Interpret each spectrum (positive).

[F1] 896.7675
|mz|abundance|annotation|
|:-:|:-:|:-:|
|521.4583|12||
|523.4682|18|C33H63O4+|
|547.4730|37|C35H63O4+|
|549.4881|47|C35H65O4+|
|575.5030|26|C37H67O4+|
|577.5189|3||
|599.5024|7|C39H67O4+|
|794.7229|10|C49H96NO6+ loss of C8H6|
|799.6744|20||
|820.7406|100|C51H98NO6+ loss of C6H4|
|879.7449|4|C57H99O6+ loss of NH3|
|896.7725|55|C57H102NO6+ (precursor)|
Result: Ion formula C57H102NO6+; adduct and structure open. Class: Glycerolipids. Confidence 0.98. Eluted at 10.1 min.

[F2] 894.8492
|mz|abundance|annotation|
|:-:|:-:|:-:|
|369.3515|6|C27H45+|
|579.5352|66|C37H71O4+|
|607.5659|56|C39H75O4+|
|866.8195|33|C54H108NO6+ loss of C2H4|
|894.8501|100|C56H112NO6+ (precursor)|
Result: Ion formula C56H112NO6+; adduct and structure open. Class: Glycerolipids. Confidence 1.00. Eluted at 11.1 min.

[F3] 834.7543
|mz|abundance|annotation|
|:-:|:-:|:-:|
|184.0724|11||
|535.4749|10||
|537.4860|9|C34H65O4+|
|547.4719|3|C35H63O4+|
|549.4876|10|C35H65O4+|
|561.4864|16|C36H65O4+|
|563.5026|23|C36H67O4+|
|575.5034|13|C37H67O4+|
|577.5218|5|C37H69O4+|
|589.5237|2||
|649.5254|1||
|817.7988|1||
|817.8464|1||
|834.7556|100|C52H100NO6+ (precursor)|
Result: Lipid: TG 49:2 (C52H96O6, [M+NH4]+). Eluted at 10.2 min.

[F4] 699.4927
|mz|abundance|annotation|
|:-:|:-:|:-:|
|369.3514|4|C27H45+|
|370.3539|3||
|579.5349|18|C35H72NaO4+ loss of C2HO4P|
|601.5159|22|C37H70NaO4+ loss of H3PO4|
|699.4919|100|C37H73NaO8P+ (precursor)|
Result: Likely formula C37H73O8P ([M+Na]+, ion C37H73NaO8P+). Class: Glycerophospholipids. Confidence 0.98. Eluted at 11.1 min.

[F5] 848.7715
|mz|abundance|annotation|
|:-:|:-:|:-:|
|549.4883|24|C35H65O4+|
|551.5048|16|C35H67O4+|
|575.5043|49|C37H67O4+|
|577.5191|21|C37H69O4+|
|603.5369|3|C39H71O4+|
|831.7491|2||
|848.7708|100|C53H102NO6+ (precursor)|
Result: Lipid: TG 50:2 (C53H98O6, [M+NH4]+). Eluted at 10.3 min.

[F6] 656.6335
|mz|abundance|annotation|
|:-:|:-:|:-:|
|369.3521|100|C27H45+|
|478.3883|15||
|492.4055|5||
|656.6339|13|C44H82NO2+ (precursor)|
Result: cholesteryl ester; CE 17:0; C44H78O2; [M+NH4]+. Eluted at 11.1 min.

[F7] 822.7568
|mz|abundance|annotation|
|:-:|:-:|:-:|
|523.4724|14|C33H63O4+|
|524.4771|2||
|549.4881|52|C35H65O4+|
|551.5040|26|C35H67O4+|
|577.5195|13|C37H69O4+|
|797.7405|5||
|822.7553|100|C51H100NO6+ (precursor)|
Result: triacylglycerol; TG 48:1; C51H96O6; [M+NH4]+. Eluted at 10.3 min.

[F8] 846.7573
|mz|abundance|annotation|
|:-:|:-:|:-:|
|263.2355|1||
|509.4566|1|C32H61O4+|
|523.4727|1|C33H63O4+|
|537.4868|1|C34H65O4+|
|547.4734|10|C35H63O4+|
|549.4875|20|C35H65O4+|
|573.4882|20|C37H65O4+|
|575.5039|27|C37H67O4+|
|601.5206|5|C39H69O4+|
|782.5707|1||
|782.7229|4|C48H96NO6+ loss of C5H4|
|825.6974|19||
|829.7301|4|C53H97O6+ loss of NH3|
|846.7554|100|C53H100NO6+ (precursor)|
Result: triacylglycerol; TG 50:3; C53H96O6; [M+NH4]+. Eluted at 10.1 min.

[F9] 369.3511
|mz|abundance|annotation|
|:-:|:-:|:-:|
|95.0858|3|C7H11+|
|109.1014|3|C8H13+|
|133.1010|4|C10H13+|
|135.1167|8|C10H15+|
|147.1165|14|C11H15+|
|149.1319|6|C11H17+|
|161.1323|16|C12H17+|
|175.1477|7|C13H19+ loss of C14H26|
|189.1636|4|C14H21+ loss of C13H24|
|203.1790|4|C15H23+ loss of C12H22|
|215.1795|5|C16H23+ loss of C11H22|
|229.1952|3|C17H25+ loss of C10H20|
|233.2264|4|C17H29+ loss of C10H16|
|243.2112|6|C18H27+ loss of C9H18|
|257.2266|4|C19H29+ loss of C8H16|
|259.2423|5|C19H31+ loss of C8H14|
|287.2733|4|C21H35+ loss of C6H10|
|369.3527|100|C27H45+ (precursor)|
Result: Ion formula C27H45+; adduct and structure open. Confidence 1.00. Eluted at 11.1 min.

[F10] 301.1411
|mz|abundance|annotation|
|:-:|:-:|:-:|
|149.0229|100|C8H5O3+ loss of C8H17NaO|
|205.0852|11|C12H13O3+ loss of C4H9NaO|
|279.0971|4||
|279.1589|7||
|301.1422|16|C16H22NaO4+ (precursor)|
Result: Likely formula C16H22O4 ([M+Na]+, ion C16H22NaO4+). Class: Benzene and substituted derivatives. Confidence 0.99. Eluted at 12.7 min.
Structure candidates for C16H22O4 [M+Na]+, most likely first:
19% Dibutyl terephthalate, CCCCOC(=O)c1ccc(C(=O)OCCCC)cc1
19% Dibutyl phthalate, CCCCOC(=O)c1ccccc1C(=O)OCCCC
6% dibutyl benzene-1,3-dicarboxylate, CCCCOC(=O)c1cccc(C(=O)OCCCC)c1
3% bis(2-methylpropyl) benzene-1,4-dicarboxylate, CC(C)COC(=O)c1ccc(C(=O)OCC(C)C)cc1
53% something else

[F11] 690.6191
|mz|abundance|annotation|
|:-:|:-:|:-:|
|175.1337|4||
|273.1646|19|C21H21+|
|301.1409|6||
|302.1439|47||
|309.1935|3||
|309.2343|8||
|367.2690|41||
|367.3423|3||
|369.3516|81|C27H45+|
|384.3365|100|C27H44O+•|
|575.4977|4||
Result: Fragments are those of a cholesteryl ester. Mass fits CE 20:4, C47H76O2, as [M+NH4]+. Eluted at 10.6 min.

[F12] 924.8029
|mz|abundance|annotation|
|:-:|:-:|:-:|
|293.2265|1||
|311.2349|2|C22H31O+|
|579.5352|29|C37H71O4+|
|613.8918|6||
|614.8954|13||
|623.5042|7|C41H67O4+|
|651.5352|6|C43H71O4+|
|865.7972|2|C58H105O4+ loss of CHNO2|
|907.7709|4|C59H103O6+ loss of NH3|
|919.2573|1||
|919.3561|25||
|919.7852|1||
|924.8023|100|C59H106NO6+ (precursor)|
Result: [M+NH4]+ of TG 56:6, C59H102O6 (rule-based lipid annotation). Eluted at 10.5 min.

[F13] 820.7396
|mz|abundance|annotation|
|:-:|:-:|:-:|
|369.3514|3|C27H45+|
|495.4417|1|C31H59O4+|
|521.4557|13|C33H61O4+|
|523.4717|14|C33H63O4+|
|547.4730|24|C35H63O4+|
|549.4871|34|C35H65O4+|
|551.5040|1|C35H67O4+|
|575.5048|16|C37H67O4+|
|577.5184|3|C37H69O4+|
|714.6139|1||
|794.7260|18|C49H96NO6+ loss of C2H2|
|799.6812|28||
|803.7061|1|C51H95O6+ loss of NH3|
|820.7397|100|C51H98NO6+ (precursor)|
Result: Ion formula C51H98NO6+; adduct and structure open. Class: Glycerolipids. Confidence 1.00. Eluted at 10.1 min.

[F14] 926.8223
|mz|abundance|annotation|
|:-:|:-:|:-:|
|579.5374|7||
|601.5196|9|C39H69O4+|
|603.5370|53|C39H71O4+|
|605.5520|24||
|625.5206|8|C41H69O4+|
|627.5369|5|C41H71O4+|
|629.5526|5|C41H73O4+|
|885.7923|3||
|902.8210|77||
|909.7968|5||
|926.8196|100|C59H108NO6+ (precursor)|
Result: Formula only (level 4): ion C59H108NO6+; adduct uncertain. Eluted at 10.6 min.

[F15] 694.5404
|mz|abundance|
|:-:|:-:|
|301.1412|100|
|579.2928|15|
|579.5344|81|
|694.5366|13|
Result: Likely formula C37H73O8P ([M+NH4]+, ion C37H77NO8P+). Class: Glycerophospholipids. Confidence 0.96. Eluted at 11.5 min.

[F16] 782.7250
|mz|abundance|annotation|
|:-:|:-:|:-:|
|184.0732|6||
|301.1399|89||
|383.3302|57|C27H43O+|
|495.4385|5|C31H59O4+|
|509.4558|37|C32H61O4+|
|523.4692|28|C33H63O4+|
|537.4884|29|C34H65O4+|
|551.5166|10||
|782.7222|100|C48H96NO6+ (precursor)|
Result: [M+NH4]+ of TG 45:0, C48H92O6 (rule-based lipid annotation). Only the total of carbons and double bonds is known. Eluted at 10.1 min.

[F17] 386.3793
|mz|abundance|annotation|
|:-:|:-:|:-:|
|123.1170|3||
|135.1157|8|C10H15+|
|147.1161|10|C11H15+|
|149.0218|6||
|149.1314|5|C11H17+|
|161.1320|10|C12H17+|
|175.1488|5|C13H19+|
|243.2091|3||
|369.3509|100|C27H45+ loss of NH3|
|380.2797|21||
|386.3744|11|C27H48N+ (precursor)|
Result: Ion formula C27H48N+; adduct and structure open. Class: Steroids and steroid derivatives. Confidence 1.00. Eluted at 11.1 min.

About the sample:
Sample metadata: run type: pooled QC
Data set: Metabolomics Workbench ST000682 - GNPS - Retinal tissue knockout to study efflux of cholesterol (AGCA1/G1 double KO - TY and LysM cre) - part II
Accession: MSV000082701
